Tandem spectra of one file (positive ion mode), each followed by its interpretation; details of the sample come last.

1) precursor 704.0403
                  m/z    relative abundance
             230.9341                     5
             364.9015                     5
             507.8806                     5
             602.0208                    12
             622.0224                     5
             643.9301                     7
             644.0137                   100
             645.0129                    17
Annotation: Best formula C19H21ClF3N3O20 as [M+H]+; not identified further. RT 39 s.
Assigned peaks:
- 507.8806 = C6HClF2N3O20+
- 644.0137 = C18H18ClF3NO19+
- 645.0129 = C16H18ClF2N3O20+•

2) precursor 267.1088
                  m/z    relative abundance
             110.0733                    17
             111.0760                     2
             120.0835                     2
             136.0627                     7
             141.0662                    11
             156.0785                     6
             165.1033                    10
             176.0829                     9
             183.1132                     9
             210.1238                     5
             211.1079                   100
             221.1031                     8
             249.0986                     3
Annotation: Ion C11H15N4O4+, likely [M+H]+ of C11H14N4O4; structure open. Likely class: Carboxylic acids and derivatives. Confidence 0.83. RT 65 s.
Chance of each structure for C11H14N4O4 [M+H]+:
- O=C1CCC(C(=O)NC(Cc2cnc[nH]2)C(=O)O)N1: 0.22
- something else: 0.78
Assigned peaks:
- 141.0662 = C6H9N2O2+
- 165.1033 = C9H13N2O+
- 176.0829 = C9H10N3O+
- 183.1132 = C9H15N2O2+
- 211.1079 = C10H15N2O3+
- 221.1031 = C10H13N4O2+

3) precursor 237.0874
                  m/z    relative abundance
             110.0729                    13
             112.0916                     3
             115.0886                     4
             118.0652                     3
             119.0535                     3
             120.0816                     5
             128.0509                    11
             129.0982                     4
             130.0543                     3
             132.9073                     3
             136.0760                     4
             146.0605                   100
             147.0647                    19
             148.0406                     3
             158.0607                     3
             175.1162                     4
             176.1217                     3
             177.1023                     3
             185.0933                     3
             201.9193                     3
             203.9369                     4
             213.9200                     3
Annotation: Composition C11H13N2O4+; not identified further. Confidence 0.92. RT 115 s.
Chance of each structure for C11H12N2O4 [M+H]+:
- 3-(3-hydroxy-2-oxo-2,3-dihydro-1H-indol-3-yl)-alanine, NC(CC1(O)C(=O)Nc2ccccc21)C(=O)O: 0.21
- Formylkynurenine, NC(CC(=O)c1ccccc1NC=O)C(=O)O: 0.11
- something else: 0.68
Assigned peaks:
- 120.0816 = C8H10N+
- 136.0760 = C8H10NO+
- 146.0605 = C9H8NO+

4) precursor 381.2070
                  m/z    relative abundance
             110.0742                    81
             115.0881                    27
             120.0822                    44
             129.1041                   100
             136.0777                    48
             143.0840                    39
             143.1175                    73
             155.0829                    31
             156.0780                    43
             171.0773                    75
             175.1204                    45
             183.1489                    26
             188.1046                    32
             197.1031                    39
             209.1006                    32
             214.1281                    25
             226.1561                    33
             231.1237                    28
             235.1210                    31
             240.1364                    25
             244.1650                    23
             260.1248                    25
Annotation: Unassigned. RT 211 s.

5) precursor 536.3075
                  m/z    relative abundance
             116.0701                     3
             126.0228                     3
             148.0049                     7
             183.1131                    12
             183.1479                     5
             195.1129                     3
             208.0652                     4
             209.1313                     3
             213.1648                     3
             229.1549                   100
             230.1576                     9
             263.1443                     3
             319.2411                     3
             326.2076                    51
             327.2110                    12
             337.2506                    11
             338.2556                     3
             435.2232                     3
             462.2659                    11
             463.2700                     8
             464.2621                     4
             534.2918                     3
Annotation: Ion C26H42N5O7+, likely [M+H]+ of C26H41N5O7; structure open. Likely class: Polypeptides. Confidence 0.95. RT 345 s.
Chance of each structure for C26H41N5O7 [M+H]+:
- CCC(C)C(NC(=O)C1CCCN1C(=O)C1CCCN1C(=O)C(NC(=O)C1CCC(=O)N1)C(C)C)C(=O)O (in silico): 0.10
- CC(C)CC(NC(=O)C1CCCN1C(=O)C1CCCN1C(=O)C(NC(=O)C1CCC(=O)N1)C(C)C)C(=O)O (in silico): 0.06
- something else: 0.84
Assigned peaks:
- 183.1131 = C9H15N2O2+
- 229.1549 = C11H21N2O3+
- 326.2076 = C16H28N3O4+
- 337.2506 = C19H33N2O3+

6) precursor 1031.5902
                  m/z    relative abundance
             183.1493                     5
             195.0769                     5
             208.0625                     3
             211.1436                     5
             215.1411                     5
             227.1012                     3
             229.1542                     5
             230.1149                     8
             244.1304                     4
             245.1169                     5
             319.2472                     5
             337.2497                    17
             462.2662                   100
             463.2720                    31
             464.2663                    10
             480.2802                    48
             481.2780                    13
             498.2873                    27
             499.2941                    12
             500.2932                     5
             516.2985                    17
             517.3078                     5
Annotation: Composition C52H91N2O14S2+; not identified further. Likely class: Steroids and steroid derivatives. Confidence 1.00. RT 392 s.
Chance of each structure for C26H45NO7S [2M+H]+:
- Taurocholic acid, CC(CCC(=O)NCCS(=O)(=O)O)C1CCC2C3C(O)CC4CC(O)CCC4(C)C3CC(O)C12C: 0.30
- CC1CC(O)CC2CC(O)C3C(CC(O)C4(C)C(C(C)CCC(=O)NCCS(=O)(=O)O)CCC34)C12: 0.03
- something else: 0.67
Assigned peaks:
- 183.1493 = C10H19N2O+
- 195.0769 = C9H11N2O3+
- 211.1436 = C11H19N2O2+
- 229.1542 = C11H21N2O3+
- 245.1169 = C15H17O3+
- 337.2497 = C19H33N2O3+

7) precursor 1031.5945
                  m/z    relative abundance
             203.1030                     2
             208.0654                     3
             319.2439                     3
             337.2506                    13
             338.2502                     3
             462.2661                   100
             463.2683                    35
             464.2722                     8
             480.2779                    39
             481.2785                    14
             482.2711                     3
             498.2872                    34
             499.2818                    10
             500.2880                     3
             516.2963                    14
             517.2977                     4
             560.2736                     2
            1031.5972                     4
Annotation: Composition C52H91N2O14S2+; not identified further. Likely class: Steroids and steroid derivatives. Confidence 1.00. RT 431 s.

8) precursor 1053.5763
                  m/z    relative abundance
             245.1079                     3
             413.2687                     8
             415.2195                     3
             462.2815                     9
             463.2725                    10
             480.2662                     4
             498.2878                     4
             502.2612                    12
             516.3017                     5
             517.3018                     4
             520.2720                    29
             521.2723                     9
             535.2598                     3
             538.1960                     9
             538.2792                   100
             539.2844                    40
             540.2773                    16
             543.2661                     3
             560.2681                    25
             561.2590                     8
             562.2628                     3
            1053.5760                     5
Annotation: Formula only (level 4): ion C52H90N2NaO14S2+; adduct uncertain. RT 516 s.

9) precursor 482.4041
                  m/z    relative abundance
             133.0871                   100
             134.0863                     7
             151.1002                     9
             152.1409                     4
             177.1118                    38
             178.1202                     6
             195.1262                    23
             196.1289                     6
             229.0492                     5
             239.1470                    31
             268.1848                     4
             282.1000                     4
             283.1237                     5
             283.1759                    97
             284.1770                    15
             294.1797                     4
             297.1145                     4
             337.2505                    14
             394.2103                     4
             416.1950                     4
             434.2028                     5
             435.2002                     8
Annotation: Composition C25H56NO7+; not identified further. Likely class: Organooxygen compounds. Confidence 0.93. RT 568 s.
Assigned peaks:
- 195.1262 = C11H17NO2+•
- 283.1759 = C12H27O7+

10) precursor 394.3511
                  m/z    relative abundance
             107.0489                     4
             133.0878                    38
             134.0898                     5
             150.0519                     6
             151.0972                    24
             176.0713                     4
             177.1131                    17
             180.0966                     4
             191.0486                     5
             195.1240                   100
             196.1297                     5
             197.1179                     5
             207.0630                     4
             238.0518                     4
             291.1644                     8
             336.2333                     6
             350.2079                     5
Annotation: Ion C21H48NO5+, likely [M+NH4]+ of C21H44O5; structure open. Confidence 0.94. RT 572 s.
Chance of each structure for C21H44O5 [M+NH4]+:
- 2-[2-[2-(2-tridecoxyethoxy)ethoxy]ethoxy]ethanol, CCCCCCCCCCCCCOCCOCCOCCOCCO: 0.43
- 2-[2-[2-(2-tridecan-7-yloxyethoxy)ethoxy]ethoxy]ethanol, CCCCCCC(CCCCCC)OCCOCCOCCOCCO: 0.03
- CCCCCCCCCCCC(C)OCCOCCOCCOCCO (in silico): 0.03
- something else: 0.51
Assigned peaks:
- 151.0972 = C6H15O4+
- 195.1240 = C8H19O5+

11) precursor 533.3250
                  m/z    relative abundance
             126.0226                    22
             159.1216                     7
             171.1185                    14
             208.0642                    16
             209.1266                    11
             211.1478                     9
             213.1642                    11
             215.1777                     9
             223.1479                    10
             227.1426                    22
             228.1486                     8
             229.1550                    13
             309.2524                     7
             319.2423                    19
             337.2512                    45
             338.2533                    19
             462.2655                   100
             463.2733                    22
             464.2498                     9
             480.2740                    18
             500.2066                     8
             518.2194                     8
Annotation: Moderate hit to Taurocholic acid, C1(O)CC2C(C(O)CC3CC(O)CCC32C)C2CCC(C(C)CCC(=O)NCCS(=O)(=O)O)C12C; C26H45NO7S as [M+NH4]+. The formula is firmer than the structure. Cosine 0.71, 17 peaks. RT 797 s.
Assigned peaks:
- 126.0226 = C2H8NO3S+
- 208.0642 = C7H14NO4S+
- 211.1478 = C16H19+
- 213.1642 = C16H21+
- 227.1426 = C16H19O+
- 229.1550 = C11H21N2O3+
- 309.2524 = C18H33N2O2+
- 463.2733 = C23H43O7S+

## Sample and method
Sample origin: Cutibacterium acnes
MS platform: maXis
Sample metadata: material: culture supernatant XAD16 extract; treatment: monoculture; method: C18 reversed phase, ESI positive, maXis Q-TOF; setting: anaerobic culture; medium: BHI liquid medium; strain: KPA171202
Project: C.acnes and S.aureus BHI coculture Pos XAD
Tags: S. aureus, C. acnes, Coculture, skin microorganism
